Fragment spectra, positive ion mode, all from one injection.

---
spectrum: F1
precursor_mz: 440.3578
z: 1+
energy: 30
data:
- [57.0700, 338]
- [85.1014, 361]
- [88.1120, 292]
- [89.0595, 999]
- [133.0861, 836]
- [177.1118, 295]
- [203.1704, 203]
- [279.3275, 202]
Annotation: Composition C22H50NO7+; not identified further. Likely class: Organooxygen compounds. Elutes at 111 s.
Assigned peaks: 57.0700: C4H9+ | 85.1014: C6H13+ | 89.0595: C4H9O2+ | 133.0861: C6H13O3+ | 177.1118: C8H17O4+

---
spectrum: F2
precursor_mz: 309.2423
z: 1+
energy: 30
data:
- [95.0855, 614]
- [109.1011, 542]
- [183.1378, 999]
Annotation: Composition C19H33O3+; not identified further. Elutes at 112 s.
Assigned peaks: 95.0855: C7H11+ | 109.1011: C8H13+ | 183.1378: C11H19O2+

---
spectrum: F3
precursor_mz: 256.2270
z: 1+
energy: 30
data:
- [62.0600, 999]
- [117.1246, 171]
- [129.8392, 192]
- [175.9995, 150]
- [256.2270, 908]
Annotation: Composition C15H30NO2+; not identified further. Elutes at 112 s.
Assigned peaks: 62.0600: C2H8NO+ | 256.2270: precursor

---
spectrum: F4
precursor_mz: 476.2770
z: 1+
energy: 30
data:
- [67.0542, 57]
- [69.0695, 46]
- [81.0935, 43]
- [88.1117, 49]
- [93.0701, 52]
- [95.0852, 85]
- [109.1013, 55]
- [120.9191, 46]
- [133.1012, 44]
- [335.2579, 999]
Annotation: Lipid: LPE 18:3 (C23H42NO7P, [M+H]+). Elutes at 112 s.
Assigned peaks: 67.0542: C5H7+ | 69.0695: C5H9+ | 88.1117: C5H14N+ | 93.0701: C7H9+ | 95.0852: C7H11+ | 109.1013: C8H13+ | 133.1012: C10H13+ | 335.2579: C21H35O3+

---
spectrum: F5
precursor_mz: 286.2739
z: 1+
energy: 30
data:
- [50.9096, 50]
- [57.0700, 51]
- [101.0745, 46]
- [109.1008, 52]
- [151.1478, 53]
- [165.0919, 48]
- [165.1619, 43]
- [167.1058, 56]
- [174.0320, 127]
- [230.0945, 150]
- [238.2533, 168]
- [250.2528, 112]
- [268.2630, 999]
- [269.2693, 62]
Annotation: Likely formula C17H35NO2 ([M+H]+, ion C17H36NO2+). Elutes at 113 s.
Assigned peaks: 57.0700: C4H9+ | 109.1008: C8H13+ | 151.1478: C11H19+ | 238.2533: C16H32N+ loss of CH4O2 | 250.2528: C17H32N+ loss of 2 H2O | 268.2630: C17H34NO+ loss of H2O

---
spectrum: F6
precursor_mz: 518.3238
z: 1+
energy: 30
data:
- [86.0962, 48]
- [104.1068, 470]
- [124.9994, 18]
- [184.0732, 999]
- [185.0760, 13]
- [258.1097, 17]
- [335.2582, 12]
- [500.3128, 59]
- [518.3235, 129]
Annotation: Lipid: LPC 18:3 (C26H48NO7P, [M+H]+). Elutes at 114 s.
Assigned peaks: 86.0962: C5H12N+ | 104.1068: C5H14NO+ | 184.0732: C5H15NO4P+ | 500.3128: C26H47NO6P+ loss of H2O | 518.3235: precursor

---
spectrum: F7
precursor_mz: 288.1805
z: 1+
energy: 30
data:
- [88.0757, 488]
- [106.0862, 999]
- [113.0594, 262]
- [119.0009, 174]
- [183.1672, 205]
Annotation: Composition C14H26NO5+; not identified further. Elutes at 114 s.
Assigned peaks: 88.0757: C4H10NO+ | 106.0862: C4H12NO2+ | 113.0594: C6H9O2+

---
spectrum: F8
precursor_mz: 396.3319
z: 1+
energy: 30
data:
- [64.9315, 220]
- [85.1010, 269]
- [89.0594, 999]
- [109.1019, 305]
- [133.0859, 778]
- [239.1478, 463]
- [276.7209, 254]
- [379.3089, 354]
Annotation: Likely formula C20H42O6 ([M+NH4]+, ion C20H46NO6+). Likely class: Organooxygen compounds. Elutes at 114 s.
Candidates for C20H42O6 [M+NH4]+, with the chance of each: 2-[2-[2-[2-(2-decoxyethoxy)ethoxy]ethoxy]ethoxy]ethanol, CCCCCCCCCCOCCOCCOCCOCCOCCO: 52% | CCCCC(C)CCCCOCCOCCOCCOCCOCCO: 6% | CCCCCCC(C)CCOCCOCCOCCOCCOCCO: 5% | CC(C)CCCCCCCOCCOCCOCCOCCOCCO: 4% | CCCCCC(C)CCCOCCOCCOCCOCCOCCO: 4% | something else: 29%
Assigned peaks: 85.1010: C6H13+ | 89.0594: C4H9O2+ | 109.1019: C8H13+ | 133.0859: C6H13O3+ | 239.1478: C10H23O6+

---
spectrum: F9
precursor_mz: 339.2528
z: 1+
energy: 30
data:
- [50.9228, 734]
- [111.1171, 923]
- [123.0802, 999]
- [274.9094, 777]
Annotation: Composition C20H35O4+; not identified further. Elutes at 115 s.
Assigned peaks: 111.1171: C8H15+ | 123.0802: C8H11O+

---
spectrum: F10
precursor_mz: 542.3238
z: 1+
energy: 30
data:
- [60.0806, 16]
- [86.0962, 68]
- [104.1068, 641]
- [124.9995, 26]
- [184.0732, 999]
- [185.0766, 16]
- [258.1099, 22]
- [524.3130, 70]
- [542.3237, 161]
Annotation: Fragments are those of a lysophosphatidylcholine. Mass fits LPC 20:5, C28H48NO7P, as [M+H]+. Elutes at 115 s.
Assigned peaks: 86.0962: C5H12N+ | 104.1068: C5H14NO+ | 184.0732: C5H15NO4P+ | 524.3130: C28H47NO6P+ loss of H2O | 542.3237: precursor

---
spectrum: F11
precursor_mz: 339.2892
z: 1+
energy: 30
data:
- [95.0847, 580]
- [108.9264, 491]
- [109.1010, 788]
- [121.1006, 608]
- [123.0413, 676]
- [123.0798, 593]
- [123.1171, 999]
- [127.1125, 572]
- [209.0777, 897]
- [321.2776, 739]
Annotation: Composition C21H39O3+; not identified further. Possibly formed in the source. Elutes at 116 s.
Assigned peaks: 95.0847: C7H11+ | 109.1010: C8H13+ | 121.1006: C9H13+ | 123.0798: C8H11O+ | 123.1171: C9H15+ | 321.2776: C21H37O2+ loss of H2O

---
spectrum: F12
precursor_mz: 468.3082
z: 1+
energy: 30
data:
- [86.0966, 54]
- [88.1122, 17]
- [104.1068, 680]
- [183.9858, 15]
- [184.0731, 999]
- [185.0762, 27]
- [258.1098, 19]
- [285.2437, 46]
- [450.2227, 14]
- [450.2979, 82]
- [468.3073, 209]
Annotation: Fragments are those of a lysophosphatidylcholine. Mass fits LPC 14:0, C22H46NO7P, as [M+H]+. Elutes at 116 s.
Assigned peaks: 86.0966: C5H12N+ | 104.1068: C5H14NO+ | 184.0731: C5H15NO4P+ | 450.2979: C22H45NO6P+ loss of H2O | 468.3073: precursor

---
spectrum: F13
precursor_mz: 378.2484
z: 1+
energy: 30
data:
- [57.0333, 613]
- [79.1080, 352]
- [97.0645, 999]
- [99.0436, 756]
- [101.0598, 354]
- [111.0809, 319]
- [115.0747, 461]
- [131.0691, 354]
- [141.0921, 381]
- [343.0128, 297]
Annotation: Composition C18H36NO7+; not identified further. Elutes at 116 s.
Assigned peaks: 57.0333: C3H5O+ | 97.0645: C6H9O+ | 99.0436: C5H7O2+ | 101.0598: C5H9O2+ | 111.0809: C7H11O+ | 115.0747: C6H11O2+ | 131.0691: C6H11O3+

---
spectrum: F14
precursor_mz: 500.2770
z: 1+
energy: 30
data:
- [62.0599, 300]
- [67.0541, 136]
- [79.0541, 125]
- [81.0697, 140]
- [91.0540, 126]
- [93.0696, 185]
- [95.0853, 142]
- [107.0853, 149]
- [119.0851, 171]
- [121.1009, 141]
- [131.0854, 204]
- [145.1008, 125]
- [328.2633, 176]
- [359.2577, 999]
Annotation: Fragments are those of a lysophosphatidylethanolamine. Mass fits LPE 20:5, C25H42NO7P, as [M+H]+. Elutes at 117 s.
Assigned peaks: 62.0599: C2H8NO+ | 67.0541: C5H7+ | 79.0541: C6H7+ | 81.0697: C6H9+ | 91.0540: C7H7+ | 93.0696: C7H9+ | 95.0853: C7H11+ | 107.0853: C8H11+ | 119.0851: C9H11+ | 121.1009: C9H13+ | 131.0854: C10H11+ | 145.1008: C11H13+ | 328.2633: C22H34NO+ | 359.2577: C23H35O3+

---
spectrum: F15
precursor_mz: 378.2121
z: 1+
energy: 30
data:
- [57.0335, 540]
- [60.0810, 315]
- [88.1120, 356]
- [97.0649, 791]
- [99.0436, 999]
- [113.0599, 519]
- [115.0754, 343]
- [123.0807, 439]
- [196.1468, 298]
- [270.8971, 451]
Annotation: Composition C17H32NO8+; not identified further. Elutes at 117 s.
Assigned peaks: 57.0335: C3H5O+ | 97.0649: C6H9O+ | 99.0436: C5H7O2+ | 113.0599: C6H9O2+ | 115.0754: C6H11O2+ | 123.0807: C8H11O+

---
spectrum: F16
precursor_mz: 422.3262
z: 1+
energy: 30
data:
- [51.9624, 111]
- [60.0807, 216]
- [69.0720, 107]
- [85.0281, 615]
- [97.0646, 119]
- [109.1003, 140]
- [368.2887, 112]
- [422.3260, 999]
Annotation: Composition C25H44NO4+; not identified further. Likely class: Fatty Acyls. Elutes at 117 s.
Assigned peaks: 60.0807: C3H10N+ | 85.0281: C4H5O2+ | 97.0646: C6H9O+ | 109.1003: C8H13+ | 422.3260: precursor

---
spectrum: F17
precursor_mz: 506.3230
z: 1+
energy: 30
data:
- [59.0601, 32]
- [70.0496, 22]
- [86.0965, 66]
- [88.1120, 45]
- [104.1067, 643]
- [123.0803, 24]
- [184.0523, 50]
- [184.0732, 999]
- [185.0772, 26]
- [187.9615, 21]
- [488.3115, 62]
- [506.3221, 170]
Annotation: [M+H]+ of LPC 17:2, C25H48NO7P (rule-based lipid annotation). Elutes at 118 s.
Assigned peaks: 86.0965: C5H12N+ | 88.1120: C5H14N+ | 104.1067: C5H14NO+ | 184.0732: C5H15NO4P+ | 488.3115: C25H47NO6P+ loss of H2O | 506.3221: precursor

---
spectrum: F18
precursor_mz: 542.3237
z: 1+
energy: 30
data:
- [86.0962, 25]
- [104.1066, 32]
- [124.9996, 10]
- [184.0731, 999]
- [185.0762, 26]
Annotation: Level 3: LPC 20:5 | C28H48NO7P | [M+H]+. Elutes at 118 s.
Assigned peaks: 184.0731: C5H15NO4P+

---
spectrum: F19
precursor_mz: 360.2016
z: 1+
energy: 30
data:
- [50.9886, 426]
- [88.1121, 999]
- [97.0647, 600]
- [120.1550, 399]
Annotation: Composition C17H30NO7+; not identified further. Another ion of the same compound would help confirm this. Elutes at 119 s.
Assigned peaks: 88.1121: C5H14N+ | 97.0647: C6H9O+

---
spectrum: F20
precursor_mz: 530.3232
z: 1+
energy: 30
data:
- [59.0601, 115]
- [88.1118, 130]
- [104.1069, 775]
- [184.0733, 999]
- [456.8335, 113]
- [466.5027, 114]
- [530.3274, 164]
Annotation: LPC 19:4, C27H48NO7P, [M+H]+; lysophosphatidylcholine by its class-specific fragments. Elutes at 119 s.
Assigned peaks: 88.1118: C5H14N+ | 104.1069: C5H14NO+ | 184.0733: C5H15NO4P+ | 530.3274: precursor

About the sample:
Organism or sample type: Caenorhabditis elegans
Acquired on: Thermo Orbitrap ID-X Tribrid
Study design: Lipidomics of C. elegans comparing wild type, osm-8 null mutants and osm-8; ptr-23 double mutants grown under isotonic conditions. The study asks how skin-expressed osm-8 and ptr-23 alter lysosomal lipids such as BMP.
Medium: NGM plates with OP50, 51 mM NaCl
Time: day 1 adult
Method: positive mode lipidomics, C18
Genotype: wild type
Material: whole worms (day 1 adults)
Title: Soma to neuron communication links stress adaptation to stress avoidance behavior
